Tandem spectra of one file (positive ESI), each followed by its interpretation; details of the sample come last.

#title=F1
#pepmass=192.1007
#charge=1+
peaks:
(192.1010 999) "precursor"
(150.0906 152) "C9H12NO+ (C2H2O lost)"
(181.0716 79)
(149.0838 75)
(174.0900 43) "C11H12NO+ (H2O lost)"
(122.0592 39) "C7H8NO+ (C4H6O lost)"
(164.0712 38) "C9H10NO2+ (C2H4 lost)"
(134.0590 36) "C8H8NO+ (C3H6O lost)"
(108.0797 36) "C7H10N+ (C4H4O2 lost)"
(108.9386 30)
Result: Ion formula C11H14NO2+; adduct and structure open. Class: Pyridines and derivatives. Retention time: 2.1 min.

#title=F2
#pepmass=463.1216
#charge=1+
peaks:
(301.0696 999) "C16H13O6+"
(302.0730 141)
(303.1339 128)
(285.1218 68)
(303.0754 34)
(304.1375 19)
(286.0459 19)
(133.0850 15)
(148.0372 13)
Result: Ion formula C22H23O11+; adduct and structure open. Retention time: 3.2 min.

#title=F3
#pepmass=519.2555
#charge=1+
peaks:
(519.2545 999) "precursor"
(341.2060 474) "C20H30NaO3+"
(339.1896 237)
(203.0645 104)
(342.2115 81)
(343.2131 49)
(201.0365 46) "C6H10NaO6+"
(340.1961 44)
(133.0980 38)
(357.2022 36) "C20H30NaO4+"
Result: Likely formula C26H40O9 ([M+Na]+, ion C26H40NaO9+). Retention time: 3.6 min.

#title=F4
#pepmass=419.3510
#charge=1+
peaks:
(153.0538 999) "C8H9O3+"
(419.3494 342) "precursor"
(154.0571 101)
(141.0523 86)
(125.0592 36)
(417.2458 24)
Result: Likely formula C27H46O3 ([M+H]+, ion C27H47O3+). Retention time: 9.3 min.
Possible structures for C27H46O3 [M+H]+ (probability): CCCCCCCCCCCCCCCCCCCCC1=CC(=O)C=C(OC)C1=O (in silico) 0.08 | COc1c(O)cc(O)cc1CCC(C)CCCC(C)CCCC(C)CCC=C(C)C 0.04 | other 0.88

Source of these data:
Source: Capsicum annuum
Instrument: maXis
Preparation in this study: Tissue extracted in 2:2:1 ethyl acetate:methanol:water with bead beating, dried, resuspended in 9:1 methanol:water; C18 Kinetex UHPLC, water/acetonitrile formic acid gradient, Bruker maXis QTOF ESI positive DDA.
Run details: method: maXis QTOF, C18, positive mode; material: yellow leaf
Project: 3D Nightshade MaXis
